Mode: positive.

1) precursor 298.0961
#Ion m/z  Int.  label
61.0109  0.08  C2H5S+
75.0263  0.03  C3H7S+
84.0808  0.03
97.0284  0.03  C5H5O2+
136.0618  1.00  C5H6N5+ protonated adenine
145.0318  0.03  C6H9O2S+
Identity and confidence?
[M+H]+ of 5'-methylthioadenosine (C11H15N5O3S); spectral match. CSCC1OC(n2cnc3c(N)ncnc32)C(O)C1O. Observed at 9.6 min.

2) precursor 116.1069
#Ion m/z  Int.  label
72.0808  1.00  C4H10N+ (loss of C2H4O)
98.0713  0.03
116.1070  0.04  precursor
What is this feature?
The ion is C6H14NO+. Confidence 0.99. Observed at 9.6 min.

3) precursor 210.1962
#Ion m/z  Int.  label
70.0652  0.04  C4H8N+
72.0808  0.19  C4H10N+
96.0807  0.09  C6H10N+
97.0760  0.07  C5H9N2+
98.0964  0.07  C6H12N+
100.1120  0.11  C6H14N+
111.0917  0.07  C6H11N2+ (loss of C6H13N)
122.0964  0.04
124.1121  0.03
137.1074  0.04
139.1230  1.00  C8H15N2+ (loss of C4H9N)
150.1275  0.03
153.1386  0.20  C9H17N2+ (loss of C3H7N)
165.1386  0.02
167.1543  0.32  C10H19N2+ (loss of C2H5N)
210.1964  0.22  precursor
Annotation?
The ion is C12H24N3+. Confidence 0.98. Observed at 9.9 min.

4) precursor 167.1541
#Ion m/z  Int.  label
68.0495  0.04  C4H6N+ (loss of C6H13N)
70.0652  0.06  C4H8N+ (loss of C6H11N)
72.0808  0.04  C4H10N+ (loss of C6H9N)
81.0698  0.01
94.0651  0.01
96.0807  0.12  C6H10N+ (loss of C4H9N)
98.0964  0.04  C6H12N+ (loss of C4H7N)
107.0856  0.03  C8H11+ (loss of C2H8N2)
110.0965  0.02  C7H12N+ (loss of C3H7N)
112.1120  0.05  C7H14N+ (loss of C3H5N)
121.1012  0.01
122.0964  0.33  C8H12N+ (loss of C2H7N)
124.1121  0.19  C8H14N+ (loss of C2H5N)
125.0822  0.02
125.1074  0.12  C7H13N2+ (loss of C3H6)
126.1277  0.05  C8H16N+ (loss of C2H3N)
135.1042  0.02
138.1151  0.01
139.1230  0.03  C8H15N2+ (loss of C2H4)
150.1277  0.16  C10H16N+ (loss of NH3)
152.1310  0.01
167.1543  1.00  precursor
Which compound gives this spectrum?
The ion is C10H19N2+. Confidence 0.99. Observed at 9.9 min.

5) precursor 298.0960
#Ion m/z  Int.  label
61.0109  0.09  C2H5S+
75.0263  0.03  C3H7S+
97.0284  0.03  C5H5O2+
136.0618  1.00  C5H6N5+ protonated adenine
145.0318  0.03  C6H9O2S+
Best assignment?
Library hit: 5'-methylthioadenosine; C11H15N5O3S; [M+H]+; CSCC1OC(n2cnc3c(N)ncnc32)C(O)C1O. Observed at 9.8 min.

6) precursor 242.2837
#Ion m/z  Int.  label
57.0702  0.22  C4H9+
71.0856  0.18  C5H11+
85.1012  0.12  C6H13+
242.2840  1.00  precursor
Identity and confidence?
The ion is C16H36N+. Confidence 1.00. Observed at 9.8 min.

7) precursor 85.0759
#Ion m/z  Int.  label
52.8936  0.02
53.0535  0.02
57.0701  0.02
58.0653  0.10  C3H8N+ (loss of HCN)
67.0543  0.03
68.0496  0.09  C4H6N+ (loss of NH3)
85.0760  1.00  precursor
What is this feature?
The ion is C4H9N2+. Confidence 1.00. Observed at 9.8 min.

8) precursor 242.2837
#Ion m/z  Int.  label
57.0702  0.22  C4H9+
71.0856  0.19  C5H11+
85.1012  0.13  C6H13+
99.1168  0.01
242.2840  1.00  precursor
Annotation?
The ion is C16H36N+. Confidence 1.00. Observed at 9.7 min.

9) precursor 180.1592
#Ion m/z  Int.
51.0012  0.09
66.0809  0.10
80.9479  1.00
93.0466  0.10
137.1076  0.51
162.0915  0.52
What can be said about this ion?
Unknown. Observed at 9.9 min.

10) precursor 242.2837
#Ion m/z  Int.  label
57.0702  0.22  C4H9+
71.0856  0.20  C5H11+
80.9478  0.01
82.9449  0.01
85.1012  0.14  C6H13+
242.2840  1.00  precursor
Best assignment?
The ion is C16H36N+. Confidence 1.00. Observed at 9.6 min.

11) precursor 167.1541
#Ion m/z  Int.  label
68.0496  0.03  C4H6N+ (loss of C6H13N)
70.0652  0.10  C4H8N+ (loss of C6H11N)
72.0808  0.05  C4H10N+ (loss of C6H9N)
81.0699  0.02  C6H9+ (loss of C4H10N2)
96.0807  0.12  C6H10N+ (loss of C4H9N)
98.0964  0.05  C6H12N+ (loss of C4H7N)
107.0855  0.02  C8H11+ (loss of C2H8N2)
110.0964  0.02  C7H12N+ (loss of C3H7N)
112.1121  0.06  C7H14N+ (loss of C3H5N)
121.0842  0.02
122.0964  0.37  C8H12N+ (loss of C2H7N)
123.0916  0.01
124.1121  0.21  C8H14N+ (loss of C2H5N)
125.0821  0.01
125.1073  0.12  C7H13N2+ (loss of C3H6)
126.1278  0.04  C8H16N+ (loss of C2H3N)
135.1043  0.02
138.1152  0.02
139.1231  0.03  C8H15N2+ (loss of C2H4)
150.0549  0.01
150.1278  0.18  C10H16N+ (loss of NH3)
167.1543  1.00  precursor
What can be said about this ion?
The ion is C10H19N2+. Confidence 0.99. Observed at 9.7 min.

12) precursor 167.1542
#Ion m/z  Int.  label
68.0496  0.03  C4H6N+ (loss of C6H13N)
70.0652  0.08  C4H8N+ (loss of C6H11N)
72.0808  0.06  C4H10N+ (loss of C6H9N)
81.0699  0.02  C6H9+ (loss of C4H10N2)
94.0651  0.02  C6H8N+ (loss of C4H11N)
95.0855  0.01
96.0808  0.14  C6H10N+ (loss of C4H9N)
98.0965  0.05  C6H12N+ (loss of C4H7N)
105.0699  0.01
107.0855  0.03  C8H11+ (loss of C2H8N2)
110.0966  0.02  C7H12N+ (loss of C3H7N)
112.1121  0.06  C7H14N+ (loss of C3H5N)
122.0965  0.39  C8H12N+ (loss of C2H7N)
124.1121  0.21  C8H14N+ (loss of C2H5N)
125.0822  0.01
125.1074  0.13  C7H13N2+ (loss of C3H6)
126.1277  0.04  C8H16N+ (loss of C2H3N)
135.1042  0.01
138.1154  0.01
139.1231  0.03  C8H15N2+ (loss of C2H4)
150.1278  0.20  C10H16N+ (loss of NH3)
167.1543  1.00  precursor
What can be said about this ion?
The ion is C10H19N2+. Confidence 0.99. Observed at 9.6 min.

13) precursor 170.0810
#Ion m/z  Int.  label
59.0606  0.03
68.0496  0.03
70.0652  0.06  C4H8N+
111.0917  0.40
134.0600  0.19  C8H8NO+ (loss of 2 H2O)
152.0706  1.00  C8H10NO2+ (loss of H2O)
170.0812  0.18  precursor
Identity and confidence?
Best structure, with high confidence: pyridoxine, Cc1ncc(CO)c(CO)c1O (C8H11NO3, [M+H]+). Confidence 0.91. Observed at 9.8 min.
Possible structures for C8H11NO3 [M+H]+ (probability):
pyridoxine, Cc1ncc(CO)c(CO)c1O (91%)
other (9%)

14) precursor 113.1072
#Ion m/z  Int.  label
53.0389  0.02
56.0498  0.05  C3H6N+ (loss of C3H7N)
58.0654  0.07  C3H8N+ (loss of C3H5N)
69.0336  0.02
69.0448  0.05  C3H5N2+ (loss of C3H8)
70.0652  0.99  C4H8N+ (loss of C2H5N)
72.0808  0.07  C4H10N+ (loss of C2H3N)
79.0543  0.03
81.0573  0.03
96.0808  1.00  C6H10N+ (loss of NH3)
113.1073  0.79  precursor
Annotation?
The ion is C6H13N2+. Confidence 1.00. Observed at 9.6 min.

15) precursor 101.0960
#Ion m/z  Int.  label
53.0026  0.06
55.0546  0.28  C4H7+ (loss of C2H6O)
57.0702  1.00  C4H9+ (loss of C2H4O)
59.0494  0.05  C3H7O+ (loss of C3H6)
59.0606  0.22
60.0446  0.06
What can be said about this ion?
C6H13O+; most likely C6H12O as [M+H]+. No structure assigned. Confidence 0.91. Observed at 9.8 min.
Possible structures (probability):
n-Butyl vinyl ether, C=COCCCC as [M+H]+ (9%)
2-Butoxyethanol, CCCCOCCO as [M+H-H2O]+ (4%)
1-ethenoxy-2-methylpropane, C=COCC(C)C as [M+H]+ (4%)
3-methylpentanal, CCC(C)CC=O as [M+H]+ (3%)
3,3-Dimethylbutyraldehyde, CC(C)(C)CC=O as [M+H]+ (3%)
other (77%)

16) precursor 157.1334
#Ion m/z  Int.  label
58.0654  0.04  C3H8N+ (loss of C5H9NO)
68.9972  0.02
70.0652  0.15  C4H8N+ (loss of C4H9NO)
72.0808  0.17  C4H10N+ (loss of C4H7NO)
86.0964  0.09  C5H12N+ (loss of C3H5NO)
88.0757  0.05  C4H10NO+ (loss of C4H7N)
96.0807  0.15  C6H10N+ (loss of C2H7NO)
98.0964  0.03
111.0077  0.06
113.1073  1.00  C6H13N2+ (loss of C2H4O)
139.0026  0.03
139.1230  0.05  C8H15N2+ (loss of H2O)
157.1335  0.35  precursor
Identity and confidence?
C8H17N2O+; most likely C8H16N2O as [M+H]+. No structure assigned. Confidence 0.70. Observed at 9.9 min.

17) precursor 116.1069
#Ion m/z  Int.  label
72.0808  1.00  C4H10N+ (loss of C2H4O)
98.0713  0.03
116.1070  0.04  precursor
Annotation?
The ion is C6H14NO+. Confidence 1.00. Observed at 9.8 min.

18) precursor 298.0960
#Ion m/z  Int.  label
61.0109  0.08  C2H5S+
75.0263  0.04  C3H7S+
84.0808  0.02
97.0284  0.04  C5H5O2+
136.0618  1.00  C5H6N5+ protonated adenine
145.0318  0.04  C6H9O2S+
What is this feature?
[M+H]+, C11H15N5O3S, CSCC1OC(n2cnc3c(N)ncnc32)C(O)C1O, 5'-methylthioadenosine [level 2]. Observed at 9.7 min.

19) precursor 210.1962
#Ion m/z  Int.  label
70.0651  0.04
72.0808  0.16  C4H10N+
96.0807  0.08  C6H10N+
97.0760  0.06  C5H9N2+
98.0964  0.07  C6H12N+
100.1120  0.13  C6H14N+
111.0917  0.08  C6H11N2+ (loss of C6H13N)
122.0964  0.03
124.1122  0.02
137.1072  0.03
139.1230  1.00  C8H15N2+ (loss of C4H9N)
150.1276  0.03
153.1386  0.16  C9H17N2+ (loss of C3H7N)
167.1543  0.30  C10H19N2+ (loss of C2H5N)
210.1963  0.17  precursor
What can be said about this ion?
The ion is C12H24N3+. Confidence 0.98. Observed at 9.7 min.

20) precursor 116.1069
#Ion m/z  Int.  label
72.0808  1.00  C4H10N+ (loss of C2H4O)
98.0713  0.02
116.1070  0.05  precursor
Best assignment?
The ion is C6H14NO+. Confidence 0.99. Observed at 9.9 min.

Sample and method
Organism: Mus musculus
MS platform: Thermo Exactive Plus Orbitrap
Sample metadata: material: bone marrow-derived macrophages; method: HILIC, positive mode; genotype: wild type; time: 9 h; treatment: medium control (no LPS, complete medium); chromatography: HILIC; XBridge BEH Amide (150 x 2.1mm, 2.5um)
Title: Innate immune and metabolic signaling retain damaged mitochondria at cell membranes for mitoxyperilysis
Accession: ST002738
